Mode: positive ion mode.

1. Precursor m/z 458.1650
{"mz_array": [296.1122,278.1019,250.1068,226.0705,180.0651], "intensity_array": [100,7,17,50,6], "assignment": ["C14H18NO6+","C14H16NO5+","C13H16NO4+","C10H12NO5+","C9H10NO3+"]}
Assignment: Best ion formula, uncertain: C20H28NO11+. Likely class: Carboxylic acids and derivatives. Estimated probability 0.88. Retention 4.4 min.

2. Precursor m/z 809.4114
{"mz_array": [809.4106,791.4000,782.7863,749.3895,731.3832,720.7924,647.3654,588.1121,540.2861,538.2723,520.2606,506.2434,478.2456,353.1850,324.1238,321.1599,225.1380,224.1279,199.1933,151.1118,136.1112,122.0965], "intensity_array": [100,7,3,23,4,3,3,3,23,8,3,3,6,25,3,4,4,40,2,3,4,3], "assignment": ["C46H57N4O9+ precursor","C46H55N4O8+ (H2O lost)","","C44H53N4O7+ (C2H4O2 lost)","C44H51N4O6+ (C2H6O3 lost)","","","","C33H38N3O4+","","C33H34N3O3+","C32H32N3O3+","C25H36NO8+","C21H25N2O3+","C19H18NO4+","C20H21N2O2+","C15H17N2+","C12H18NO3+","","C10H15O+","","C8H12N+"]}
Assignment: Ion C46H57N4O9+, likely [M+H]+ of C46H56N4O9; structure open. Estimated probability 0.98. Retention 5.0 min.

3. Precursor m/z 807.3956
{"mz_array": [807.3953,684.3264,469.2325,457.2355,228.1014], "intensity_array": [20,19,100,5,14], "assignment": ["C46H55N4O9+ precursor","C39H46N3O8+","C26H33N2O6+","","C14H14NO2+"]}
Assignment: Ion C46H55N4O9+, likely [M+H]+ of C46H54N4O9; structure open. Estimated probability 0.94. Retention 5.2 min.
Possible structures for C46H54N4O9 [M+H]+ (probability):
CCC1=CC2CC(C(=O)OC)(c3cc4c(cc3OC)N(C)C3C(O)(C(=O)OC)C(OC(C)=O)C5(CC)C=CCN6CCC43C65)c3[nH]c4ccccc4c3CCN(C1)C2=O, p=0.27
CCC12CN3CCc4c5n(c6ccccc46)C(C(=O)OC)(c4cc6c(cc4OC)N(C)C4C(O)(C(=O)OC)C(OC(C)=O)C7(CC)C=CCN8CCC64C87)CC(C53)C1O2, p=0.09
other, p=0.64

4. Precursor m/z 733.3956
{"mz_array": [733.3970,701.3650,673.3690,626.3239,590.3156,565.3282,483.2487,469.2330,464.2710,428.2719,277.1697,251.1551,185.1074,170.0970,169.0756], "intensity_array": [100,3,9,6,3,6,13,62,8,3,15,7,6,3,12], "assignment": ["C44H53N4O6+ precursor","","","","C41H40N3O+","C33H45N2O6+","C27H35N2O6+","C26H33N2O6+","C31H34N3O+","","C19H21N2+","C17H19N2+","C12H13N2+","C12H12N+","C11H9N2+"]}
Assignment: Ion C44H53N4O6+, likely [M+H]+ of C44H52N4O6; structure open. Estimated probability 0.94. Retention 5.3 min.

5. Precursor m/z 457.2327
{"mz_array": [457.2325,439.2224,397.2114,222.1121,188.1067], "intensity_array": [100,5,63,4,76], "assignment": ["C25H33N2O6+ precursor","C25H31N2O5+ (H2O lost)","C23H29N2O4+ (C2H4O2 lost)","C12H16NO3+","C12H14NO+"]}
Assignment: Putatively Vindoline (C25H32N2O6, [M+H]+): CCC12C=CCN3CCC4(c5ccc(OC)cc5N(C)C4C(O)(C(=O)OC)C1OC(C)=O)C32. Retention 5.4 min.

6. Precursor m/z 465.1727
{"mz_array": [465.1722,303.1195,285.1096,271.0934,255.0836,233.0780,203.0518], "intensity_array": [100,13,3,6,7,31,3], "assignment": ["C21H30NaO10+ precursor","C15H20NaO5+","C15H18NaO4+","C14H16NaO4+","C10H16NaO6+","C11H14NaO4+","C6H12NaO6+"]}
Assignment: Ion C21H30NaO10+, likely [M+Na]+ of C21H30O10; structure open. Estimated probability 0.96. Retention 5.4 min.

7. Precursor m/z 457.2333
{"mz_array": [457.2326,439.2219,397.2115,222.1121,188.1067], "intensity_array": [100,5,66,3,78], "assignment": ["C25H33N2O6+ precursor","C25H31N2O5+ (H2O lost)","C23H29N2O4+ (C2H4O2 lost)","C12H16NO3+","C12H14NO+"]}
Assignment: [M+H]+, C25H32N2O6, CCC12C=CCN3CCC4(c5ccc(OC)cc5N(C)C4C(O)(C(=O)OC)C1OC(C)=O)C32, Vindoline [level 2]. Retention 5.4 min.

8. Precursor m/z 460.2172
{"mz_array": [395.1971,263.1273,249.1116,235.1328,231.1011,203.1062,185.0958,179.1063,175.1116,167.0700,165.0544,161.0958], "intensity_array": [4,67,22,4,100,16,6,11,8,11,17,25], "assignment": ["","C15H19O4+","C14H17O4+","C14H19O3+","C14H15O3+","C13H15O2+","C13H13O+","C11H15O2+","C12H15O+","C9H11O3+","C9H9O3+","C11H13O+"]}
Assignment: Ion C21H34NO10+, likely [M+NH4]+ of C21H30O10; structure open. Estimated probability 0.99. Retention 5.5 min.

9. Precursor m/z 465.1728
{"mz_array": [465.1721,303.1197,285.1089,271.0930,255.0835,233.0780,201.0519], "intensity_array": [100,20,2,6,12,27,1], "assignment": ["C21H30NaO10+ precursor","C15H20NaO5+","C15H18NaO4+","C14H16NaO4+","C10H16NaO6+","C11H14NaO4+","C10H10NaO3+"]}
Assignment: Ion C21H30NaO10+, likely [M+Na]+ of C21H30O10; structure open. Estimated probability 0.96. Retention 5.5 min.

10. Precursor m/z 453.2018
{"mz_array": [453.2003,335.1745,308.1631,271.1073,269.0920,260.0925,245.1275,243.1127,228.1014,225.1017,216.1018,214.0863,171.0915,165.0908,150.0549,144.0806,93.0703,85.0290], "intensity_array": [100,60,12,7,4,5,3,22,43,9,3,6,3,11,13,48,8,3], "assignment": ["C25H29N2O6+ precursor","C21H23N2O2+","C17H24O5+•","C15H15N2O3+","C15H13N2O3+","C14H14NO4+","C14H17N2O2+","C14H15N2O2+","C14H14NO2+","C14H13N2O+","C13H14NO2+","C13H12NO2+","C11H11N2+","C10H13O2+","C8H8NO2+","C10H10N+","C7H9+","C4H5O2+"]}
Assignment: Ion C25H29N2O6+, likely [M+H]+ of C25H28N2O6; structure open. Estimated probability 0.84. Retention 5.5 min.

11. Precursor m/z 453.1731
{"mz_array": [453.1717,409.1824,377.2210,353.0838,291.1195,273.1091,255.0835,247.1298,221.0779,217.0470,191.0310,185.0414,173.0206], "intensity_array": [100,4,3,2,26,4,5,4,50,3,5,3,2], "assignment": ["C20H30NaO10+ precursor","C19H30NaO8+ (CO2 lost)","","C14H18NaO9+","C14H20NaO5+","C14H18NaO4+","C10H16NaO6+","C13H20NaO3+","C10H14NaO4+","C10H10NaO4+","C8H8NaO4+","C6H10NaO5+","C8H6NaO3+"]}
Assignment: Ion C20H30NaO10+, likely [M+Na]+ of C20H30O10; structure open. Estimated probability 0.98. Retention 5.7 min.
Possible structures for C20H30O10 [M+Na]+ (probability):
C=CC1C(OC2OC(CO)C(O)C(O)C2O)OC=C2C(=O)OC(OCCCC)CC21, p=0.23
C=CC1C(OC2OC(CO)C(O)C(O)C2O)OC=C(C(=O)OCCCC)C1CC=O, p=0.10
other, p=0.67

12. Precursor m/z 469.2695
{"mz_array": [469.2691,451.2581,433.2478,395.1955,377.1852,359.1746,352.1544,349.1893,348.1596,292.1331], "intensity_array": [100,55,10,5,29,3,3,3,3,2], "assignment": ["C27H37N2O5+ precursor","C27H35N2O4+ (H2O lost)","C27H33N2O3+ (2 H2O lost)","C23H27N2O4+ (C4H10O lost)","","","C21H22NO4+","","","C19H18NO2+"]}
Assignment: Ion C27H37N2O5+, likely [M+H]+ of C27H36N2O5; structure open. Estimated probability 0.99. Retention 5.8 min.

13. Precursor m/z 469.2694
{"mz_array": [469.2691,451.2582,433.2481,395.1956,377.1851,349.1903,348.1574], "intensity_array": [100,51,9,5,27,3,2], "assignment": ["C27H37N2O5+ precursor","C27H35N2O4+ (H2O lost)","C27H33N2O3+ (2 H2O lost)","C23H27N2O4+ (C4H10O lost)","","C22H25N2O2+",""]}
Assignment: Ion C27H37N2O5+, likely [M+H]+ of C27H36N2O5; structure open. Estimated probability 0.99. Retention 5.8 min.

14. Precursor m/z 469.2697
{"mz_array": [469.2703,451.2585,433.2496,419.2953,377.1869,376.0532,367.1281,352.1514,239.2100,144.0813,116.0079,51.9679], "intensity_array": [100,45,6,4,15,5,6,4,4,5,4,3], "assignment": ["C27H37N2O5+ precursor","C27H35N2O4+ (H2O lost)","C27H33N2O3+ (2 H2O lost)","","","","","","","C10H10N+","",""]}
Assignment: Ion C27H37N2O5+, likely [M+H]+ of C27H36N2O5; structure open. Estimated probability 0.94. Retention 5.8 min.

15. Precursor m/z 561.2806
{"mz_array": [561.2791,543.2700,501.2613,487.2065,427.1855,398.1467,367.1652,292.1533,247.1071,245.0918,220.0963,218.0808,148.0753], "intensity_array": [98,4,5,34,100,4,9,6,12,5,34,5,5], "assignment": ["C29H41N2O9+ precursor","C29H39N2O8+ (H2O lost)","C27H37N2O7+ (C2H4O2 lost)","C25H31N2O8+ (C4H10O lost)","C23H27N2O6+","C18H24NO9+","C21H23N2O4+","C16H22NO4+","C13H15N2O3+","C13H13N2O3+","C12H14NO3+","C12H12NO3+","C9H10NO+"]}
Assignment: Ion C29H41N2O9+, likely [M+H]+ of C29H40N2O9; structure open. Estimated probability 0.95. Retention 5.9 min.

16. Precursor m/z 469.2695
{"mz_array": [469.2705,452.2419,451.2583,433.2475,395.1952,377.1850,349.1912,348.1608,280.1327,144.0807], "intensity_array": [100,4,53,12,5,25,4,3,3,3], "assignment": ["C27H37N2O5+ precursor","C27H34NO5+ (NH3 lost)","C27H35N2O4+ (H2O lost)","C27H33N2O3+ (2 H2O lost)","C23H27N2O4+ (C4H10O lost)","","C22H25N2O2+","","C18H18NO2+","C10H10N+"]}
Assignment: Ion C27H37N2O5+, likely [M+H]+ of C27H36N2O5; structure open. Estimated probability 0.98. Retention 6.0 min.

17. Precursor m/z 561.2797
{"mz_array": [561.2793,501.2572,487.2069,427.1856,398.1459,367.1647,325.1535,320.1114,292.1536,247.1242,247.1059,245.0908,220.0964,148.0753], "intensity_array": [97,4,36,100,6,9,5,4,4,5,7,7,37,5], "assignment": ["C29H41N2O9+ precursor","","C25H31N2O8+ (C4H10O lost)","C23H27N2O6+","C18H24NO9+","C21H23N2O4+","C19H21N2O3+","","C16H22NO4+","C17H15N2+","","","C12H14NO3+","C9H10NO+"]}
Assignment: Ion C29H41N2O9+, likely [M+H]+ of C29H40N2O9; structure open. Estimated probability 0.95. Retention 6.0 min.

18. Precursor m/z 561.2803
{"mz_array": [561.2786,543.2651,487.2068,427.1853,398.1460,367.1638,325.1534,292.1537,247.1024,245.0910,220.0964], "intensity_array": [100,5,35,97,4,8,5,5,8,6,39], "assignment": ["C29H41N2O9+ precursor","","C25H31N2O8+ (C4H10O lost)","C23H27N2O6+","C18H24NO9+","C21H23N2O4+","C19H21N2O3+","C16H22NO4+","","","C12H14NO3+"]}
Assignment: Ion C29H41N2O9+, likely [M+H]+ of C29H40N2O9; structure open. Estimated probability 0.95. Retention 6.0 min.

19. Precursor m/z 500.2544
{"mz_array": [500.2536,468.2273,424.2379,335.1746,314.1380,262.1068,251.1537,249.1380,170.0961], "intensity_array": [78,17,5,25,15,4,100,5,12], "assignment": ["C30H34N3O4+ precursor","C29H30N3O3+ (CH4O lost)","C28H30N3O+ (C2H4O3 lost)","C21H23N2O2+","C18H20NO4+","C14H16NO4+","C17H19N2+","C17H17N2+","C12H12N+"]}
Assignment: Composition C30H34N3O4+; not identified further. Estimated probability 0.97. Retention 6.0 min.

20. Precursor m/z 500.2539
{"mz_array": [500.2514,468.2270,424.2399,335.1741,314.1385,251.1538,249.1366,170.0957], "intensity_array": [37,8,5,24,14,100,5,13], "assignment": ["C30H34N3O4+ precursor","C29H30N3O3+ (CH4O lost)","C28H30N3O+ (C2H4O3 lost)","C21H23N2O2+","C18H20NO4+","C17H19N2+","","C12H12N+"]}
Assignment: Composition C30H34N3O4+; not identified further. Estimated probability 0.97. Retention 6.1 min.

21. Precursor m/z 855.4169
{"mz_array": [855.4150,844.1628,795.3953,735.3654,586.2900,572.9236,526.2701,494.2424,371.1954,311.1749,222.1122,194.0817,167.0697,144.0803], "intensity_array": [100,2,25,2,46,2,5,2,15,6,6,2,4,4], "assignment": ["C47H59N4O11+ precursor","","C45H55N4O9+ (C2H4O2 lost)","C44H51N2O8+","C34H40N3O6+","","C32H36N3O4+","C31H32N3O3+","C21H27N2O4+","C19H23N2O2+","C12H16NO3+","C10H12NO3+","C9H11O3+","C10H10N+"]}
Assignment: Ion C47H59N4O11+, likely [M+H]+ of C47H58N4O11; structure open. Estimated probability 0.97. Retention 6.1 min.

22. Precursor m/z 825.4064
{"mz_array": [825.4053,765.3871,747.3752,733.3558,677.3599,556.2791,496.2632,418.1984,341.1860,309.1603,283.1465,281.1639,222.1121,202.8316,194.0811,167.0704,144.0807], "intensity_array": [100,27,2,3,3,54,6,3,22,3,2,7,9,2,3,5,6], "assignment": ["C46H57N4O10+ precursor","C44H53N4O8+ (C2H4O2 lost)","C44H51N4O7+ (C2H6O3 lost)","","","","","","C20H25N2O3+","C19H21N2O2+","","C18H21N2O+","C12H16NO3+","","C10H12NO3+","C9H11O3+","C10H10N+"]}
Assignment: Level 3: C46H56N4O10 | [M+H]+ | CCC(=O)CC1CN(C=O)CCc2c([nH]c3ccccc23)C(C(=O)OC)(c2cc3c(cc2OC)N(C)C2C(O)(C(=O)OC)C(OC(C)=O)C4(CC)C=CCN5CCC32C54)C1 or isomer. Retention 6.2 min.

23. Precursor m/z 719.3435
{"mz_array": [719.3416,701.3343,687.3141,674.0507,638.2526,470.1047,439.3602,366.1596,365.1476,271.1434,267.1119,255.1477,201.1272,160.0761,144.0805,135.1046,120.0806], "intensity_array": [100,11,21,8,8,8,7,8,9,8,43,11,7,34,25,8,7], "assignment": ["C42H47N4O7+ precursor","C42H45N4O6+ (H2O lost)","","","","","","C24H20N3O+","","C16H19N2O2+","C16H15N2O2+","C13H21NO4+•","C14H17O+","C10H10NO+","C10H10N+","C9H13N+•","C8H10N+"]}
Assignment: Composition C42H47N4O7+; not identified further. Estimated probability 0.96. Retention 6.2 min.

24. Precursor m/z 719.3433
{"mz_array": [719.3428,701.3331,687.3184,669.3135,609.2830,548.1841,366.1578,365.1465,351.1327,349.1536,336.1782,333.0454,271.1438,267.1112,255.1488,219.8303,160.0751,144.0805], "intensity_array": [100,22,9,8,8,7,10,10,11,11,8,8,16,41,12,7,38,17], "assignment": ["C42H47N4O7+ precursor","C42H45N4O6+ (H2O lost)","C41H43N4O6+ (CH4O lost)","","C38H41O7+","C32H26N3O6+","C21H22N2O4+•","C16H21N4O6+","C20H19N2O4+","C21H21N2O3+","C13H26N3O7+","","C16H19N2O2+","C13H17NO5+•","C16H19N2O+","","C10H10NO+","C10H10N+"]}
Assignment: Composition C42H47N4O7+; not identified further. Estimated probability 0.96. Retention 6.2 min.

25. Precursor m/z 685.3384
{"mz_array": [685.3376,511.2581,435.6990,429.0871,385.1904,351.1707,349.1545,335.1753,268.0961,225.0421,177.9460,171.0922,112.0957], "intensity_array": [100,13,2,2,4,16,3,10,2,2,2,2,2], "assignment": ["C42H45N4O5+ precursor","C32H35N2O4+","","","C25H25N2O2+","C21H23N2O3+","C21H21N2O3+","C21H23N2O2+","C16H14NO3+","C13H7NO3+•","","C11H11N2+",""]}
Assignment: Composition C42H45N4O5+; not identified further. This ion alone may not settle the call. Estimated probability 0.95. Retention 6.2 min.

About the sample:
Species: Catharanthus roseus
Mass spectrometer: Orbitrap Fusion
This injection: material: stem; setting: botanical garden, adult live plants
Study: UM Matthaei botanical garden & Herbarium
